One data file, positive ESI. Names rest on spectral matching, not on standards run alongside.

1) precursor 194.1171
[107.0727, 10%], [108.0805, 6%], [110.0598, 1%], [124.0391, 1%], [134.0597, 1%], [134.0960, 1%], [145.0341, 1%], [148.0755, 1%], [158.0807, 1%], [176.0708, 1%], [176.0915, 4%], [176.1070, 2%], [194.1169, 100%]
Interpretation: Likely formula C11H15NO2 ([M+H]+, ion C11H16NO2+). It comes off at 0.4 min.
Assigned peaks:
107.0727 C7H9N+•
108.0805 C7H10N+ (loss of C4H6O2)
110.0598 C6H8NO+ (loss of C5H8O)
124.0391 C6H6NO2+ (loss of C5H10)
134.0597 C8H8NO+ (loss of C3H8O)
134.0960 C9H12N+ (loss of C2H4O2)
148.0755 C9H10NO+ (loss of C2H6O)
176.1070 C11H14NO+ (loss of H2O)
194.1169 precursor

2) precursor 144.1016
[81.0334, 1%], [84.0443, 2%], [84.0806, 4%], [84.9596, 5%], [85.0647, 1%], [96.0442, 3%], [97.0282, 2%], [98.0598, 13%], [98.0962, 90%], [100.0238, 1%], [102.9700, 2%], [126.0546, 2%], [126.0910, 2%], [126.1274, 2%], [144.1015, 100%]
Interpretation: The ion is C7H14NO2+. It comes off at 0.4 min.
Assigned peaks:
98.0598 C5H8NO+ (loss of C2H6O)
98.0962 C6H12N+ (loss of CH2O2)
144.1015 precursor

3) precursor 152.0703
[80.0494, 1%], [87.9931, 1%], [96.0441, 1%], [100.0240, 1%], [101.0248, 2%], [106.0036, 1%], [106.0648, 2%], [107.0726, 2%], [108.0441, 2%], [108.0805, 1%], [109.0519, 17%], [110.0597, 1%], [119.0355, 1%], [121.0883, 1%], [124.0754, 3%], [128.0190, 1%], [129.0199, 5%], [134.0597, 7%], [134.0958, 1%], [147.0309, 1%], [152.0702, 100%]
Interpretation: Likely formula C8H9NO2 ([M+H]+, ion C8H10NO2+). It comes off at 0.4 min.
Candidates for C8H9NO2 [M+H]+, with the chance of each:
2-(4-hydroxyanilino)acetaldehyde, O=CCNc1ccc(O)cc1: 9%
2-(2-hydroxyanilino)acetaldehyde, O=CCNc1ccccc1O: 5%
other: 86%
Assigned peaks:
80.0494 C5H6N+ (loss of C3H4O2)
96.0441 C5H6NO+ (loss of C3H4O)
106.0648 C7H8N+ (loss of CH2O2)
108.0441 C6H6NO+ (loss of C2H4O)
108.0805 C7H10N+ (loss of CO2)
109.0519 C6H7NO+•
110.0597 C6H8NO+ (loss of C2H2O)
124.0754 C7H10NO+ (loss of CO)
134.0597 C8H8NO+ (loss of H2O)
152.0702 precursor

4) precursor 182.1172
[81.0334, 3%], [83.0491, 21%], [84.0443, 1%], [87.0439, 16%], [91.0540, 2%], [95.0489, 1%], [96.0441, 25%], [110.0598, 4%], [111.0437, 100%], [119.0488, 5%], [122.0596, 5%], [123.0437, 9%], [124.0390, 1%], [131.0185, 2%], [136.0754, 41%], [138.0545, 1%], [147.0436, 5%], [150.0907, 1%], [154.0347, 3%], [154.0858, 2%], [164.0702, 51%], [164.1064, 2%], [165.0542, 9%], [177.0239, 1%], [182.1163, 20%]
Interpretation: Likely formula C10H15NO2 ([M+H]+, ion C10H16NO2+). It comes off at 0.4 min.
Assigned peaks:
83.0491 C5H7O+ (loss of C5H9NO)
87.0439 C4H7O2+ (loss of C6H9N)
96.0441 C5H6NO+ (loss of C5H10O)
110.0598 C6H8NO+ (loss of C4H8O)
111.0437 C6H7O2+ (loss of C4H9N)
119.0488 C8H7O+ (loss of C2H9NO)
122.0596 C7H8NO+ (loss of C3H8O)
123.0437 C7H7O2+ (loss of C3H9N)
136.0754 C8H10NO+ (loss of C2H6O)
182.1163 precursor

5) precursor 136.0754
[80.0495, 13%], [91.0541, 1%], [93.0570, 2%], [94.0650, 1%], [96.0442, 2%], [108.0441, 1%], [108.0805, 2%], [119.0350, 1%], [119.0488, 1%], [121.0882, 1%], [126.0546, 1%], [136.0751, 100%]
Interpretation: The ion is C8H10NO+. It comes off at 0.4 min.
Assigned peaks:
80.0495 C5H6N+ (loss of C3H4O)
91.0541 C7H7+ (loss of CH3NO)
93.0570 C6H7N+•
94.0650 C6H8N+ (loss of C2H2O)
96.0442 C5H6NO+ (loss of C3H4)
108.0441 C6H6NO+ (loss of C2H4)
108.0805 C7H10N+ (loss of CO)
119.0488 C8H7O+ (loss of NH3)
136.0751 precursor

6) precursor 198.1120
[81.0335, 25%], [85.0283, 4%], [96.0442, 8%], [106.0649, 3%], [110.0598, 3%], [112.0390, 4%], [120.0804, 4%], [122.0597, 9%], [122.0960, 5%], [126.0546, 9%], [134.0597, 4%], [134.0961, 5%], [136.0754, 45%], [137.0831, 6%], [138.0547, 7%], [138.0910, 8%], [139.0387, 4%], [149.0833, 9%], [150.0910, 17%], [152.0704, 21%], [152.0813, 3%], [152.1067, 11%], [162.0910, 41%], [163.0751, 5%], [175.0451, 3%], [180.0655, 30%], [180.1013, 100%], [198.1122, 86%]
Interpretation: Likely formula C10H15NO3 ([M+H]+, ion C10H16NO3+). It comes off at 0.5 min.
Assigned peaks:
81.0335 C5H5O+ (loss of C5H11NO2)
85.0283 C4H5O2+ (loss of C6H11NO)
96.0442 C5H6NO+ (loss of C5H10O2)
122.0597 C7H8NO+ (loss of C3H8O2)
122.0960 C8H12N+ (loss of C2H4O3)
126.0546 C6H8NO2+ (loss of C4H8O)
134.0961 C9H12N+ (loss of CH2O2 + H2O)
136.0754 C8H10NO+ (loss of C2H6O2)
138.0547 C7H8NO2+ (loss of C3H8O)
138.0910 C8H12NO+ (loss of C2H4O2)
150.0910 C9H12NO+ (loss of CH4O2)
152.0704 C8H10NO2+ (loss of C2H6O)
152.1067 C9H14NO+ (loss of CH2O2)
162.0910 C10H12NO+ (loss of 2 H2O)
163.0751 C10H11O2+ (loss of H2O + NH3)
180.1013 C10H14NO2+ (loss of H2O)
198.1122 precursor

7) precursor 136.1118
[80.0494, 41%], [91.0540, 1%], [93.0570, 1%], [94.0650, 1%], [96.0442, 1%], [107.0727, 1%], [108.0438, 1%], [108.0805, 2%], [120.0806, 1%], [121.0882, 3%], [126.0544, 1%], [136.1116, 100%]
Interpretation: The ion is C9H14N+. It comes off at 0.5 min.
Assigned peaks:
80.0494 C5H6N+ (loss of C4H8)
108.0805 C7H10N+ (loss of C2H4)
136.1116 precursor

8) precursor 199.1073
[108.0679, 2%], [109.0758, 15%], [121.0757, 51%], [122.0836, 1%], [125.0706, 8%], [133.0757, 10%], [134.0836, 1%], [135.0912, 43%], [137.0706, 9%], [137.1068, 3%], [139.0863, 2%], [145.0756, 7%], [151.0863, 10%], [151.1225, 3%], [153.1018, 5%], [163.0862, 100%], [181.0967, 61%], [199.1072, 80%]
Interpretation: Likely formula C9H14N2O3 ([M+H]+, ion C9H15N2O3+). Class: Diazines. It comes off at 0.5 min.
Candidates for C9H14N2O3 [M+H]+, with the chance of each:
2-Methyl-3-(2',3',4'-trihydroxybutyl)pyrazine, Cc1nccnc1CC(O)C(O)CO: 26%
4-(6-methylpyrazin-2-yl)butane-1,2,3-triol, Cc1cncc(CC(O)C(O)CO)n1: 22%
other: 52%
Assigned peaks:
109.0758 C6H9N2+ (loss of C3H6O3)
121.0757 C7H9N2+ (loss of C2H6O3)
125.0706 C6H9N2O+ (loss of C3H6O2)
133.0757 C8H9N2+ (loss of CH6O3)
135.0912 C8H11N2+ (loss of CH2O2 + H2O)
137.0706 C7H9N2O+ (loss of C2H6O2)
145.0756 C9H9N2+ (loss of 3 H2O)
151.0863 C8H11N2O+ (loss of CH4O2)
153.1018 C8H13N2O+ (loss of CH2O2)
163.0862 C9H11N2O+ (loss of 2 H2O)
181.0967 C9H13N2O2+ (loss of H2O)
199.1072 precursor

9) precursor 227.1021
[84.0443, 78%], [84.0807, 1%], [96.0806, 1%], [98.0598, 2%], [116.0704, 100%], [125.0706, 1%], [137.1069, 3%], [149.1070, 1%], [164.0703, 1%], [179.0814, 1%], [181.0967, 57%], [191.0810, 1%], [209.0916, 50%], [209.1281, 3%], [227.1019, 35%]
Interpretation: C10H14N2O4, [M+H]+: PyroGlu-Pro or an isomer (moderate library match). O=C1CCC(C(=O)N2CCCC2C(=O)O)N1. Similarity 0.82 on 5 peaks. It comes off at 0.5 min.
Assigned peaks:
84.0443 C4H6NO+ (loss of C6H9NO3)
84.0807 C5H10N+ (loss of C5H5NO4)
98.0598 C5H8NO+ (loss of C5H7NO3)
116.0704 C5H10NO2+ (loss of C5H5NO2)
164.0703 C9H10NO2+ (loss of CH5NO2)
181.0967 C9H13N2O2+ (loss of CH2O2)
209.0916 C10H13N2O3+ (loss of H2O)
227.1019 precursor

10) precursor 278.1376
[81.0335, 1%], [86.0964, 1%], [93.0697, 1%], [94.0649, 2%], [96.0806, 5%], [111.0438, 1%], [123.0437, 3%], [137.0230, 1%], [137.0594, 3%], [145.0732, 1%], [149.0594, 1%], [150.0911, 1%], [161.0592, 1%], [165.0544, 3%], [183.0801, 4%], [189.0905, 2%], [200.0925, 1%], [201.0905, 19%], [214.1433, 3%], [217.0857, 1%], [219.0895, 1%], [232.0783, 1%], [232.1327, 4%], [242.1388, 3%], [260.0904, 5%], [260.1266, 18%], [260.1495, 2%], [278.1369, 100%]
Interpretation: Likely formula C15H19NO4 ([M+H]+, ion C15H20NO4+). It comes off at 0.5 min.
Assigned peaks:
81.0335 C5H5O+ (loss of C10H15NO3)
93.0697 C7H9+ (loss of C8H11NO4)
94.0649 C6H8N+ (loss of C9H12O4)
96.0806 C6H10N+ (loss of C9H10O4)
123.0437 C7H7O2+ (loss of C8H13NO2)
137.0230 C7H5O3+ (loss of C8H15NO)
137.0594 C8H9O2+ (loss of C7H11NO2)
149.0594 C9H9O2+ (loss of C6H11NO2)
150.0911 C9H12NO+ (loss of C6H8O3)
161.0592 C10H9O2+ (loss of C5H11NO2)
165.0544 C9H9O3+ (loss of C6H11NO)
183.0801 C13H11O+ (loss of C2H9NO3)
189.0905 C12H13O2+ (loss of C3H7NO2)
201.0905 C13H13O2+ (loss of C2H7NO2)
217.0857 C13H13O3+ (loss of C2H7NO)
232.1327 C14H18NO2+ (loss of CH2O2)
260.1266 C15H18NO3+ (loss of H2O)
278.1369 precursor

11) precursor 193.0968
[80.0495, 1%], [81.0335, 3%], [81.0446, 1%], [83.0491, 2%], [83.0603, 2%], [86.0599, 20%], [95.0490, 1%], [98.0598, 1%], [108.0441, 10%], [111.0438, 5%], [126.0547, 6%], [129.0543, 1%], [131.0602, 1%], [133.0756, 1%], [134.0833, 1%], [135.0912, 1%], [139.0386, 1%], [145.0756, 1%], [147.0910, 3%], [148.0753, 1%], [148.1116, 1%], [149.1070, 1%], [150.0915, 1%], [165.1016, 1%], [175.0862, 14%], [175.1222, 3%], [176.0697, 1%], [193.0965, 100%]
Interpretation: The ion is C10H13N2O2+. It comes off at 0.5 min.
Assigned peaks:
80.0495 C5H6N+ (loss of C5H7NO2)
81.0335 C5H5O+ (loss of C5H8N2O)
81.0446 C4H5N2+ (loss of C6H8O2)
83.0491 C5H7O+ (loss of C5H6N2O)
83.0603 C4H7N2+ (loss of C6H6O2)
86.0599 C4H8NO+ (loss of C6H5NO)
95.0490 C6H7O+ (loss of C4H6N2O)
98.0598 C5H8NO+ (loss of C5H5NO)
108.0441 C6H6NO+ (loss of C4H7NO)
111.0438 C6H7O2+ (loss of C4H6N2)
126.0547 C6H8NO2+ (loss of C4H5N)
131.0602 C8H7N2+ (loss of C2H6O2)
135.0912 C8H11N2+ (loss of C2H2O2)
145.0756 C9H9N2+ (loss of CH4O2)
147.0910 C9H11N2+ (loss of CH2O2)
149.1070 C9H13N2+ (loss of CO2)
165.1016 C9H13N2O+ (loss of CO)
175.0862 C10H11N2O+ (loss of H2O)
193.0965 precursor

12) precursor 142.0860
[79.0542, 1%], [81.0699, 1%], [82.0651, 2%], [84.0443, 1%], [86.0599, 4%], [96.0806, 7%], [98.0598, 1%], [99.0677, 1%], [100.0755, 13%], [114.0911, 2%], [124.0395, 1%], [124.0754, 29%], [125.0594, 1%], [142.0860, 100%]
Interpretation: The ion is C7H12NO2+. It comes off at 0.5 min.
Candidates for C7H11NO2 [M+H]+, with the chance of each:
1-(2-oxopropyl)pyrrolidin-2-one, CC(=O)CN1CCCC1=O: 33%
other: 67%
Assigned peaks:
82.0651 C5H8N+ (loss of C2H4O2)
86.0599 C4H8NO+ (loss of C3H4O)
96.0806 C6H10N+ (loss of CH2O2)
100.0755 C5H10NO+ (loss of C2H2O)
114.0911 C6H12NO+ (loss of CO)
124.0754 C7H10NO+ (loss of H2O)
142.0860 precursor

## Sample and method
Acquired on: Q Exactive
Run details: method: C18 reverse phase, ESI positive, Q Exactive; run type: standard; extract: methanol-water (1:1); material: coffee stain extract
Title: phase2 1000 teeth
